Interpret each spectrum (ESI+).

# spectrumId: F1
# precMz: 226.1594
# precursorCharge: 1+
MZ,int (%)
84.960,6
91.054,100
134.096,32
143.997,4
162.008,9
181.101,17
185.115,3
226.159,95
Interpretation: Ion formula C16H20N+; adduct and structure open. Likely class: Benzene and substituted derivatives. Confidence 1.00. Elutes at 4.9 min.
Peak formulas, by exact mass: 91.054 C7H7+; 134.096 C9H12N+ loss of C7H8; 181.101 C14H13+ loss of C2H7N; 226.159 C16H20N+ (precursor)

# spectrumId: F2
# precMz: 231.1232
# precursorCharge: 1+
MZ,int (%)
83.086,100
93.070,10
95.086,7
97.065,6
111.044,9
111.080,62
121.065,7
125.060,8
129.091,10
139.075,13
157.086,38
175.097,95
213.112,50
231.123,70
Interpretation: Ion formula C11H19O5+; adduct and structure open. Confidence 0.99. Elutes at 4.2 min.
Structure candidates for C11H18O5 [M+H]+, most likely first: 8-(oxiran-2-ylmethoxy)-8-oxooctanoic acid, O=C(O)CCCCCCC(=O)OCC1CO1 24%; O=C1CCCCCCC(=O)OC(CO)CO1 (in silico) 3%; something else 73%
Peak formulas, by exact mass: 83.086 C6H11+; 93.070 C7H9+; 95.086 C7H11+; 97.065 C6H9O+; 111.044 C6H7O2+; 111.080 C7H11O+; 121.065 C8H9O+; 125.060 C7H9O2+; 129.091 C7H13O2+; 139.075 C8H11O2+ loss of C3H8O3; 157.086 C8H13O3+ loss of C3H6O2; 175.097 C8H15O4+ loss of C3H4O; 213.112 C11H17O4+ loss of H2O; 231.123 C11H19O5+ (precursor)

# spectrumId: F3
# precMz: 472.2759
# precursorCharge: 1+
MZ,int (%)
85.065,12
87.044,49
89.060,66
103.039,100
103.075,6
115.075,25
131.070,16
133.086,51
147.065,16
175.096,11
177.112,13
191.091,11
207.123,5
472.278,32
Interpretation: Likely formula C20H38O11 ([M+NH4]+, ion C20H42NO11+). Likely class: Carboxylic acids and derivatives. Confidence 0.96. Elutes at 4.9 min.
Peak formulas, by exact mass: 85.065 C5H9O+; 87.044 C4H7O2+; 89.060 C4H9O2+; 103.039 C4H7O3+; 103.075 C5H11O2+; 115.075 C6H11O2+; 131.070 C6H11O3+; 133.086 C6H13O3+; 147.065 C6H11O4+; 175.096 C8H15O4+; 177.112 C8H17O4+; 191.091 C8H15O5+; 207.123 C9H19O5+; 472.278 C20H42NO11+ (precursor)

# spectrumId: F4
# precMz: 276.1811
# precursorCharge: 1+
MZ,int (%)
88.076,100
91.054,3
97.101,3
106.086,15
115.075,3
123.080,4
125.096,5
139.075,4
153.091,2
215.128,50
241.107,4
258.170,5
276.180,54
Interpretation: Likely formula C13H25NO5 ([M+H]+, ion C13H26NO5+). Confidence 0.99. Elutes at 4.0 min.
Structure candidates for C13H25NO5 [M+H]+, most likely first: O=C(O)CCCCCCCC(=O)OCCNCCO (in silico) 20%; something else 80%
Peak formulas, by exact mass: 88.076 C4H10NO+; 106.086 C4H12NO2+; 125.096 C8H13O+; 139.075 C8H11O2+; 215.128 C11H19O4+ loss of C2H7NO; 258.170 C13H24NO4+ loss of H2O; 276.180 C13H26NO5+ (precursor)

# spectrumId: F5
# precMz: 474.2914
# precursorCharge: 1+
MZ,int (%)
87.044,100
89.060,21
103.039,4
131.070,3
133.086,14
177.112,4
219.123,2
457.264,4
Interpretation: Likely formula C20H40O11 ([M+NH4]+, ion C20H44NO11+). Likely class: Organooxygen compounds. Confidence 1.00. Elutes at 4.8 min.
Structure candidates for C20H40O11 [M+NH4]+, most likely first: CC(=O)OCCOCCOCCOCCOCCOCCOCCOCCOCCO (in silico) 23%; something else 77%
Peak formulas, by exact mass: 87.044 C4H7O2+; 89.060 C4H9O2+; 133.086 C6H13O3+

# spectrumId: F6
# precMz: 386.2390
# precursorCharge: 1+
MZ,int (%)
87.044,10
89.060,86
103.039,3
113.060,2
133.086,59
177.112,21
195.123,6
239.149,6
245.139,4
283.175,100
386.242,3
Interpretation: Likely formula C16H32O9 ([M+NH4]+, ion C16H36NO9+). Confidence 0.94. Elutes at 4.0 min.
Structure candidates for C16H32O9 [M+NH4]+, most likely first: COC(=O)CCOCCOCCOCCOCCOCCOCCO 13%; something else 87%
Peak formulas, by exact mass: 87.044 C4H7O2+; 89.060 C4H9O2+; 133.086 C6H13O3+; 177.112 C8H17O4+; 195.123 C8H19O5+; 239.149 C10H23O6+; 283.175 C12H27O7+; 386.242 C16H36NO9+ (precursor)

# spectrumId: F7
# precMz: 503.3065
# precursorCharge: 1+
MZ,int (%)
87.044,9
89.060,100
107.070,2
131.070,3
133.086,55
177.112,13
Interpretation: [M+H]+ of undecaethylene glycol (C22H46O12); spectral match. OCCOCCOCCOCCOCCOCCOCCOCCOCCOCCOCCO No standard was run, so an isomer is possible. Belongs to Organic oxygen compounds / Organooxygen compounds. Elutes at 4.3 min.
Peak formulas, by exact mass: 87.044 C4H7O2+; 89.060 C4H9O2+; 107.070 C4H11O3+; 131.070 C6H11O3+; 133.086 C6H13O3+; 177.112 C8H17O4+

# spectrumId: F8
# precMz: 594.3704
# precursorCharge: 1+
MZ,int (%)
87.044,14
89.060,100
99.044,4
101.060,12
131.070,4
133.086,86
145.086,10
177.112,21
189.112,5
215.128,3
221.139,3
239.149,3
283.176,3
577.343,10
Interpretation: Likely formula C25H52O14 ([M+NH4]+, ion C25H56NO14+). Likely class: Glycerolipids. Confidence 0.97. Elutes at 4.2 min.
Structure candidates for C25H52O14 [M+NH4]+, most likely first: OCCOCCOCCOCCOCCOCCOCC(O)COCCOCCOCCOCCOCCO (in silico) 7%; OCCOCCOCCOCCOCCOCCOCCOCCOCCOCCOCCOCC(O)CO (in silico) 5%; COC(O)COCCOCCOCCOCCOCCOCCOCCOCCOCCOCCOCCO 4%; OCCOCCOCCOCCOCCOCCOCCOCC(O)COCCOCCOCCOCCO (in silico) 3%; something else 81%
Peak formulas, by exact mass: 87.044 C4H7O2+; 89.060 C4H9O2+; 99.044 C5H7O2+; 101.060 C5H9O2+; 133.086 C6H13O3+; 145.086 C7H13O3+; 177.112 C8H17O4+; 189.112 C9H17O4+; 577.343 C25H53O14+ loss of NH3

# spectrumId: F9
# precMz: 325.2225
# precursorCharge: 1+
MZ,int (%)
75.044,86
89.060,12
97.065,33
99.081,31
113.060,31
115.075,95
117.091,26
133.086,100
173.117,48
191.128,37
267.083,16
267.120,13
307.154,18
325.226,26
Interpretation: Likely formula C15H32O7 ([M+H]+, ion C15H33O7+). Confidence 0.95. Elutes at 4.4 min.
Structure candidates for C15H32O7 [M+H]+, most likely first: CC(O)COCC(COCC(C)OCC(C)O)OCC(C)O 12%; CC(O)COC(C)COCC(O)COC(C)COC(C)CO 5%; something else 83%
Peak formulas, by exact mass: 75.044 C3H7O2+; 89.060 C4H9O2+; 97.065 C6H9O+; 99.081 C6H11O+; 113.060 C6H9O2+; 115.075 C6H11O2+; 117.091 C6H13O2+; 133.086 C6H13O3+; 173.117 C9H17O3+; 191.128 C9H19O4+; 325.226 C15H33O7+ (precursor)

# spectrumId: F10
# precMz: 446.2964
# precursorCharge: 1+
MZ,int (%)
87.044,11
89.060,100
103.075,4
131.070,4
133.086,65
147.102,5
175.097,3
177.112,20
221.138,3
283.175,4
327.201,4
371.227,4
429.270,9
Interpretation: Likely formula C19H40O10 ([M+NH4]+, ion C19H44NO10+). Likely class: Organooxygen compounds. Confidence 0.99. Elutes at 4.3 min.
Structure candidates for C19H40O10 [M+NH4]+, most likely first: CC(O)COCCOCCOCCOCCOCCOCCOCCOCCO 27%; CC(CO)OCCOCCOCCOCCOCCOCCOCCOCCO (in silico) 9%; nonaethylene glycol monomethyl ether, COCCOCCOCCOCCOCCOCCOCCOCCOCCO 7%; OCCCOCCOCCOCCOCCOCCOCCOCCOCCO (in silico) 4%; something else 53%
Peak formulas, by exact mass: 87.044 C4H7O2+; 89.060 C4H9O2+; 103.075 C5H11O2+; 131.070 C6H11O3+; 133.086 C6H13O3+; 147.102 C7H15O3+; 177.112 C8H17O4+; 283.175 C12H27O7+; 327.201 C14H31O8+; 371.227 C16H35O9+ loss of C3H9NO; 429.270 C19H41O10+ loss of NH3

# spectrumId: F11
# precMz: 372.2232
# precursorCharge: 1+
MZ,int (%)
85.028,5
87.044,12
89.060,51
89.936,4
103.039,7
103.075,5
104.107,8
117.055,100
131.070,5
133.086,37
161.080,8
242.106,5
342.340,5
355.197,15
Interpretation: Ion formula C15H34NO9+; adduct and structure open. Likely class: Carboxylic acids and derivatives. Confidence 1.00. Elutes at 4.2 min.
Peak formulas, by exact mass: 85.028 C4H5O2+; 87.044 C4H7O2+; 89.060 C4H9O2+; 103.039 C4H7O3+; 103.075 C5H11O2+; 117.055 C5H9O3+; 131.070 C6H11O3+; 133.086 C6H13O3+; 161.080 C7H13O4+; 355.197 C15H31O9+ loss of NH3

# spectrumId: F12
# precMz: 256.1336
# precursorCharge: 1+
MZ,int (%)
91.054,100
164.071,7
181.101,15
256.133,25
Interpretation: Ion formula C16H18NO2+; adduct and structure open. Likely class: Carboxylic acids and derivatives. Confidence 1.00. Elutes at 4.8 min.
Peak formulas, by exact mass: 91.054 C7H7+; 164.071 C9H10NO2+ loss of C7H8; 181.101 C14H13+ loss of C2H5NO2; 256.133 C16H18NO2+ (precursor)

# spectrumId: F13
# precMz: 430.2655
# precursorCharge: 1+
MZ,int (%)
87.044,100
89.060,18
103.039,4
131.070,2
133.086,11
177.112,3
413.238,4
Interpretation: Likely formula C18H36O10 ([M+NH4]+, ion C18H40NO10+). Confidence 1.00. Elutes at 4.6 min.
Structure candidates for C18H36O10 [M+NH4]+, most likely first: CC(=O)OCCOCCOCCOCCOCCOCCOCCOCCO (in silico) 19%; OCCOCCOCCOC=COCCOCCOCCOCCOCCO 4%; something else 77%
Peak formulas, by exact mass: 87.044 C4H7O2+; 89.060 C4H9O2+; 133.086 C6H13O3+; 413.238 C18H37O10+ loss of NH3

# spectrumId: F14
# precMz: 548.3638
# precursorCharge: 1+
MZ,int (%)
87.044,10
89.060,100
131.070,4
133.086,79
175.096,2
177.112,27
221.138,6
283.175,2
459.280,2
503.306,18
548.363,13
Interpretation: Likely formula C24H50O12 ([M+NH4]+, ion C24H54NO12+). Likely class: Organooxygen compounds. Confidence 0.95. Elutes at 4.3 min.
Structure candidates for C24H50O12 [M+NH4]+, most likely first: CCOCCOCCOCCOCCOCCOCCOCCOCCOCCOCCOCCO (in silico) 13%; something else 87%
Peak formulas, by exact mass: 87.044 C4H7O2+; 89.060 C4H9O2+; 131.070 C6H11O3+; 133.086 C6H13O3+; 177.112 C8H17O4+; 221.138 C10H21O5+; 503.306 C22H47O12+ loss of C2H7N; 548.363 C24H54NO12+ (precursor)

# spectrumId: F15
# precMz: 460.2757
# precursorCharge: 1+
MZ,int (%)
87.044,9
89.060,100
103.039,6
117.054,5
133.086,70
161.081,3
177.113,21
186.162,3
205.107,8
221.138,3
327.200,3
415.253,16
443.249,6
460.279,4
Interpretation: Likely formula C19H38O11 ([M+NH4]+, ion C19H42NO11+). Likely class: Carboxylic acids and derivatives. Confidence 0.94. Elutes at 4.5 min.
Structure candidates for C19H38O11 [M+NH4]+, most likely first: O=COCCOCCOCCOCCOCCOCCOCCOCCOCCO (in silico) 18%; O=C(O)CCOCCOCCOCCOCCOCCOCCOCCOCCO 12%; something else 70%
Peak formulas, by exact mass: 87.044 C4H7O2+; 89.060 C4H9O2+; 103.039 C4H7O3+; 117.054 C5H9O3+; 133.086 C6H13O3+; 177.113 C8H17O4+; 205.107 C9H17O5+; 415.253 C18H39O10+ loss of CH3NO; 443.249 C19H39O11+ loss of NH3; 460.279 C19H42NO11+ (precursor)

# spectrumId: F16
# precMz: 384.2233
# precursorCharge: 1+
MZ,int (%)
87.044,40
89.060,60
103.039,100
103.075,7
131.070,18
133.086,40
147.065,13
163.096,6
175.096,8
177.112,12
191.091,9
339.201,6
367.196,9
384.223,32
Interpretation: Likely formula C16H30O9 ([M+NH4]+, ion C16H34NO9+). Confidence 0.93. Elutes at 4.4 min.
Structure candidates for C16H30O9 [M+NH4]+, most likely first: O=C1COCCOCCOCCOCCOCCOCCOCCO1 (in silico) 19%; something else 81%
Peak formulas, by exact mass: 87.044 C4H7O2+; 89.060 C4H9O2+; 103.039 C4H7O3+; 103.075 C5H11O2+; 131.070 C6H11O3+; 133.086 C6H13O3+; 147.065 C6H11O4+; 163.096 C7H15O4+; 175.096 C8H15O4+; 177.112 C8H17O4+; 191.091 C8H15O5+; 339.201 C15H31O8+ loss of CH3NO; 367.196 C16H31O9+ loss of NH3; 384.223 C16H34NO9+ (precursor)

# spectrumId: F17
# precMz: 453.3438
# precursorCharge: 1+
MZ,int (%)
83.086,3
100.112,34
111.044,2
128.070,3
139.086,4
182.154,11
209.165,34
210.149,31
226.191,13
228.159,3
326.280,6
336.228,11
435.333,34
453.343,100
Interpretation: Ion formula C24H45N4O4+; adduct and structure open. Likely class: Lactams. Confidence 1.00. Elutes at 4.7 min.
Peak formulas, by exact mass: 83.086 C6H11+; 100.112 C6H14N+; 111.044 C6H7O2+; 128.070 C6H10NO2+; 139.086 C7H11N2O+; 182.154 C11H20NO+; 209.165 C12H21N2O+; 210.149 C12H20NO2+; 226.191 C12H24N3O+; 228.159 C12H22NO3+; 326.280 C18H36N3O2+; 336.228 C18H30N3O3+; 435.333 C24H43N4O3+ loss of H2O; 453.343 C24H45N4O4+ (precursor)

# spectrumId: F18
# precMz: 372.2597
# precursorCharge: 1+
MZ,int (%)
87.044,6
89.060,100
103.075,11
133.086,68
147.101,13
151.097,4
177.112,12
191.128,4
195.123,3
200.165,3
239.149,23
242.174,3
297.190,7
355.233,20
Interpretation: Likely formula C16H34O8 ([M+NH4]+, ion C16H38NO8+). Likely class: Organooxygen compounds. Confidence 0.99. Elutes at 4.3 min.
Structure candidates for C16H34O8 [M+NH4]+, most likely first: CC(CO)OCC(C)OCCOCCOCCOCCOCCO (in silico) 10%; CC(O)COC(C)COCCOCCOCCOCCOCCO (in silico) 6%; something else 84%
Peak formulas, by exact mass: 87.044 C4H7O2+; 89.060 C4H9O2+; 103.075 C5H11O2+; 133.086 C6H13O3+; 147.101 C7H15O3+; 177.112 C8H17O4+; 191.128 C9H19O4+; 239.149 C10H23O6+; 297.190 C13H29O7+ loss of C3H9NO; 355.233 C16H35O8+ loss of NH3

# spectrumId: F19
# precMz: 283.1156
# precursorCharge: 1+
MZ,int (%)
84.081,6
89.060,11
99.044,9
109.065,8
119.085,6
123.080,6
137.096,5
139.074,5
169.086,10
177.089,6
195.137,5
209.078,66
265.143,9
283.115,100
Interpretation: Likely formula C12H20O6 ([M+Na]+, ion C12H20NaO6+). Confidence 0.95. Elutes at 4.4 min.
Peak formulas, by exact mass: 89.060 C4H9O2+; 99.044 C5H7O2+; 109.065 C7H9O+; 119.085 C9H11+; 123.080 C8H11O+; 137.096 C9H13O+; 169.086 C9H13O3+; 177.089 C9H14NaO2+; 209.078 C9H14NaO4+ loss of C3H6O2; 283.115 C12H20NaO6+ (precursor)

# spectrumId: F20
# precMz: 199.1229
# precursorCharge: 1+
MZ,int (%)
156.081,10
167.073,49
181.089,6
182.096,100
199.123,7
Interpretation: Likely formula C13H14N2 ([M+H]+, ion C13H15N2+). Confidence 0.96. Elutes at 4.3 min.
Structure candidates for C13H14N2 [M+H]+, most likely first: Lanicemine, NC(Cc1ccccn1)c1ccccc1 43%; something else 57%
Peak formulas, by exact mass: 156.081 C11H10N+ loss of C2H5N; 167.073 C12H9N+•; 182.096 C13H12N+ loss of NH3; 199.123 C13H15N2+ (precursor)

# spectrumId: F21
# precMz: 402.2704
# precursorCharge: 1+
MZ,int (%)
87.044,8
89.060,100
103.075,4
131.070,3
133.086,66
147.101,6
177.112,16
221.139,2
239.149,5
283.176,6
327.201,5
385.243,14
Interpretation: Likely formula C17H36O9 ([M+NH4]+, ion C17H40NO9+). Likely class: Organooxygen compounds. Confidence 0.97. Elutes at 4.0 min.
Structure candidates for C17H36O9 [M+NH4]+, most likely first: COCCOCCOCCOCCOCCOCCOCCOCCO 23%; OCCOCCOCCOCCCOCCOCCOCCOCCO (in silico) 6%; OCCOCCOCCCOCCOCCOCCOCCOCCO (in silico) 3%; something else 68%
Peak formulas, by exact mass: 87.044 C4H7O2+; 89.060 C4H9O2+; 133.086 C6H13O3+; 147.101 C7H15O3+; 177.112 C8H17O4+; 239.149 C10H23O6+; 283.176 C12H27O7+; 327.201 C14H31O8+ loss of C3H9NO; 385.243 C17H37O9+ loss of NH3

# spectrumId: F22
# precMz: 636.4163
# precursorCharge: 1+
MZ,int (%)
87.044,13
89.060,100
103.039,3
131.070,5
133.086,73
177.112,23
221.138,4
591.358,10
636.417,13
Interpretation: Likely formula C28H58O14 ([M+NH4]+, ion C28H62NO14+). Likely class: Organooxygen compounds. Confidence 0.94. Elutes at 4.6 min.
Structure candidates for C28H58O14 [M+NH4]+, most likely first: CCOCCOCCOCCOCCOCCOCCOCCOCCOCCOCCOCCOCCOCCO 19%; OCCOCCOCCOCCOCCOCCOCCCCOCCOCCOCCOCCOCCOCCO (in silico) 13%; something else 68%
Peak formulas, by exact mass: 87.044 C4H7O2+; 89.060 C4H9O2+; 131.070 C6H11O3+; 133.086 C6H13O3+; 177.112 C8H17O4+; 221.138 C10H21O5+; 591.358 C26H55O14+ loss of C2H7N; 636.417 C28H62NO14+ (precursor)

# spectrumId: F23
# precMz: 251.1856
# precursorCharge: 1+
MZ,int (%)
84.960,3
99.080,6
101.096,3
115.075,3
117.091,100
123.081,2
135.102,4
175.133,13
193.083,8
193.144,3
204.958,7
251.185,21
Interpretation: Likely formula C12H26O5 ([M+H]+, ion C12H27O5+). Likely class: Organooxygen compounds. Confidence 0.97. Elutes at 4.6 min.
Structure candidates for C12H26O5 [M+H]+, most likely first: CC(O)COCC(C)OC(C)COCC(C)O 29%; Tetrapropylene glycol, CC(O)COC(C)COC(C)COC(C)CO 18%; CC(O)COC(C)COCC(C)OCC(C)O 17%; 1-[2-[2-(2-hydroxypropoxy)propoxy]propoxy]propan-2-ol, CC(O)COCC(C)OCC(C)OCC(C)O 9%; 3-[3-[3-(3-hydroxypropoxy)propoxy]propoxy]propan-1-ol, OCCCOCCCOCCCOCCCO 9%; something else 18%
Peak formulas, by exact mass: 99.080 C6H11O+; 117.091 C6H13O2+; 135.102 C6H15O3+; 175.133 C9H19O3+ loss of C3H8O2; 251.185 C12H27O5+ (precursor)

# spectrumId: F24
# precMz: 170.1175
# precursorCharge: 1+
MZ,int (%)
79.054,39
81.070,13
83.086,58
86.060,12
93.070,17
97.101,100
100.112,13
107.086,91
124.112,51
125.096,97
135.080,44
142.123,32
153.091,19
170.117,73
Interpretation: Ion formula C9H16NO2+; adduct and structure open. Confidence 1.00. Elutes at 4.1 min.
Peak formulas, by exact mass: 79.054 C6H7+ loss of C3H9NO2; 81.070 C6H9+ loss of C3H7NO2; 83.086 C6H11+ loss of C3H5NO2; 86.060 C4H8NO+ loss of C5H8O; 93.070 C7H9+ loss of C2H7NO2; 97.101 C7H13+ loss of C2H3NO2; 100.112 C6H14N+ loss of C3H2O2; 107.086 C8H11+ loss of CH5NO2; 124.112 C8H14N+ loss of CH2O2; 125.096 C8H13O+ loss of CH3NO; 135.080 C9H11O+ loss of H2O + NH3; 142.123 C8H16NO+ loss of CO; 153.091 C9H13O2+ loss of NH3; 170.117 C9H16NO2+ (precursor)

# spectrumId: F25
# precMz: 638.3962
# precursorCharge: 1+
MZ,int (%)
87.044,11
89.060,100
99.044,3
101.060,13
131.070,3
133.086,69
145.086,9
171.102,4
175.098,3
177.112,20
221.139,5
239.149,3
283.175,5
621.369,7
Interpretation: Likely formula C27H56O15 ([M+NH4]+, ion C27H60NO15+). Likely class: Glycerolipids. Confidence 0.95. Elutes at 4.4 min.
Structure candidates for C27H56O15 [M+NH4]+, most likely first: OCCOCCOCCOCCOCCOCCOCCOCCOCCOCCOCCOCOCCOCCO 11%; OCCOCCOCCOCCOCCOCCOCC(O)COCCOCCOCCOCCOCCOCCO (in silico) 10%; something else 79%
Peak formulas, by exact mass: 87.044 C4H7O2+; 89.060 C4H9O2+; 101.060 C5H9O2+; 133.086 C6H13O3+; 145.086 C7H13O3+; 177.112 C8H17O4+; 221.139 C10H21O5+; 283.175 C12H27O7+; 621.369 C27H57O15+ loss of NH3

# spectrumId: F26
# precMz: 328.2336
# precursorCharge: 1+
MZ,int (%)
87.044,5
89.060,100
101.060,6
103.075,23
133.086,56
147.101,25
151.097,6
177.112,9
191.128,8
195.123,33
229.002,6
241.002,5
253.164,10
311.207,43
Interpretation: Likely formula C14H30O7 ([M+NH4]+, ion C14H34NO7+). Likely class: Organooxygen compounds. Confidence 0.99. Elutes at 4.0 min.
Structure candidates for C14H30O7 [M+NH4]+, most likely first: OCCCOCCOCCOCCOCCOCCCO 10%; OCCCOCCCOCCOCCOCCOCCO (in silico) 5%; CC(O)COC(C)COCCOCCOCCOCCO (in silico) 4%; something else 81%
Peak formulas, by exact mass: 87.044 C4H7O2+; 89.060 C4H9O2+; 101.060 C5H9O2+; 103.075 C5H11O2+; 133.086 C6H13O3+; 147.101 C7H15O3+; 151.097 C6H15O4+; 177.112 C8H17O4+; 195.123 C8H19O5+; 253.164 C11H25O6+ loss of C3H9NO; 311.207 C14H31O7+ loss of NH3

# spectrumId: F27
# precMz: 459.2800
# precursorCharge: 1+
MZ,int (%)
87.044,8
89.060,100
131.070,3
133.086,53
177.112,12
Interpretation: C20H42O11, seen as [M+H]+; assigned to decaethylene glycol, OCCOCCOCCOCCOCCOCCOCCOCCOCCOCCO. Likely class: Organooxygen compounds. Confidence 0.92. Elutes at 4.1 min.
Structure candidates for C20H42O11 [M+H]+, most likely first: decaethylene glycol, OCCOCCOCCOCCOCCOCCOCCOCCOCCOCCO 92%; something else 8%
Peak formulas, by exact mass: 87.044 C4H7O2+; 89.060 C4H9O2+; 133.086 C6H13O3+; 177.112 C8H17O4+

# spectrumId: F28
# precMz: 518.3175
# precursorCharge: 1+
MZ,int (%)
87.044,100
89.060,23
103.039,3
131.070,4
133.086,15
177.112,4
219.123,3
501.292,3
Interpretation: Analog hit: undecaethylene glycol | OCCOCCOCCOCCOCCOCCOCCOCCOCCOCCOCCO | [M+NH4]+ | delta -2.0157 | -H2. So [M+NH4]+ of C22H44O12. The formula is firmer than the structure. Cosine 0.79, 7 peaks. Elutes at 5.0 min.
Peak formulas, by exact mass: 87.044 C4H7O2+; 89.060 C4H9O2+; 131.070 C6H11O3+; 133.086 C6H13O3+; 177.112 C8H17O4+; 219.123 C10H19O5+; 501.292 C22H45O12+ loss of NH3

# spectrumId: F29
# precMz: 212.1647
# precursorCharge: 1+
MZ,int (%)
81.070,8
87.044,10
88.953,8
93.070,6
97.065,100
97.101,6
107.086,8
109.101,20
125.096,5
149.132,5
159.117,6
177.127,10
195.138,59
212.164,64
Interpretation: Ion formula C12H22NO2+; adduct and structure open. Confidence 0.99. Elutes at 4.5 min.
Peak formulas, by exact mass: 81.070 C6H9+; 87.044 C4H7O2+; 93.070 C7H9+; 97.065 C6H9O+; 97.101 C7H13+; 107.086 C8H11+; 109.101 C8H13+; 125.096 C8H13O+ loss of C4H9NO; 149.132 C11H17+ loss of CH5NO2; 159.117 C12H15+ loss of 2 H2O + NH3; 177.127 C12H17O+ loss of H2O + NH3; 195.138 C12H19O2+ loss of NH3; 212.164 C12H22NO2+ (precursor)

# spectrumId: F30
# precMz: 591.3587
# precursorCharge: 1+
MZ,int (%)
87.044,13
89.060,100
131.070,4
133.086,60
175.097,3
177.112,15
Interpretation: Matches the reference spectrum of HO-PEG13-OH. Formula C26H54O14, ion [M+H]+, structure O(CCOCCO)CCOCCOCCOCCOCCOCCOCCOCCOCCOCCOCCO. A positional isomer or stereoisomer could give the same spectrum. Elutes at 4.6 min.
Peak formulas, by exact mass: 87.044 C4H7O2+; 89.060 C4H9O2+; 131.070 C6H11O3+; 133.086 C6H13O3+; 175.097 C8H15O4+; 177.112 C8H17O4+

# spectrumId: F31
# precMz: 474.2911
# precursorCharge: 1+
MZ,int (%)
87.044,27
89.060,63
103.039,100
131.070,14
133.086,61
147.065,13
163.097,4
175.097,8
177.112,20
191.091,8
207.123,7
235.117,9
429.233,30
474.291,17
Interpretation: Likely formula C20H40O11 ([M+NH4]+, ion C20H44NO11+). Confidence 0.98. Elutes at 4.0 min.
Structure candidates for C20H40O11 [M+NH4]+, most likely first: CCOC(=O)COCCOCCOCCOCCOCCOCCOCCOCCO (in silico) 19%; something else 81%
Peak formulas, by exact mass: 87.044 C4H7O2+; 89.060 C4H9O2+; 103.039 C4H7O3+; 131.070 C6H11O3+; 133.086 C6H13O3+; 147.065 C6H11O4+; 163.097 C7H15O4+; 175.097 C8H15O4+; 177.112 C8H17O4+; 191.091 C8H15O5+; 207.123 C9H19O5+; 235.117 C10H19O6+; 429.233 C18H37O11+ loss of C2H7N; 474.291 C20H44NO11+ (precursor)

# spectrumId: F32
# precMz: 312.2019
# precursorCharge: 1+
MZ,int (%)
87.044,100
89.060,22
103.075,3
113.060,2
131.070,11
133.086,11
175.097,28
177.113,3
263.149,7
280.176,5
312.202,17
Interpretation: Likely formula C13H26O7 ([M+NH4]+, ion C13H30NO7+). Likely class: Organooxygen compounds. Confidence 0.98. Elutes at 4.0 min.
Structure candidates for C13H26O7 [M+NH4]+, most likely first: COCCOCCOCCOCCOCCOC(C)=O 18%; 2-methoxy-1,4,7,10,13,16-hexaoxacyclooctadecane, COC1COCCOCCOCCOCCOCCO1 7%; COCCOCCOCCOCCOCCOCC=O 3%; something else 72%
Peak formulas, by exact mass: 87.044 C4H7O2+; 89.060 C4H9O2+; 131.070 C6H11O3+; 133.086 C6H13O3+; 263.149 C12H23O6+ loss of CH7NO; 280.176 C12H26NO6+ loss of CH4O; 312.202 C13H30NO7+ (precursor)

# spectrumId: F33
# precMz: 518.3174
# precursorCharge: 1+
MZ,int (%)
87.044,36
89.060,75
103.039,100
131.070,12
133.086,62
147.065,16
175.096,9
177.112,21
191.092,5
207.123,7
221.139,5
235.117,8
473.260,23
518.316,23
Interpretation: Likely formula C22H44O12 ([M+NH4]+, ion C22H48NO12+). Likely class: Carboxylic acids and derivatives. Confidence 0.94. Elutes at 4.2 min.
Structure candidates for C22H44O12 [M+NH4]+, most likely first: CCOC(=O)COCCOCCOCCOCCOCCOCCOCCOCCOCCO (in silico) 20%; COC(=O)CCOCCOCCOCCOCCOCCOCCOCCOCCOCCO 3%; something else 77%
Peak formulas, by exact mass: 87.044 C4H7O2+; 89.060 C4H9O2+; 103.039 C4H7O3+; 131.070 C6H11O3+; 133.086 C6H13O3+; 147.065 C6H11O4+; 175.096 C8H15O4+; 177.112 C8H17O4+; 191.092 C8H15O5+; 207.123 C9H19O5+; 221.139 C10H21O5+; 235.117 C10H19O6+; 473.260 C20H41O12+ loss of C2H7N; 518.316 C22H48NO12+ (precursor)

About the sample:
Instrument: Q Exactive
Run type: blank
Data set: DOM - Patagonia Fjord
Tags: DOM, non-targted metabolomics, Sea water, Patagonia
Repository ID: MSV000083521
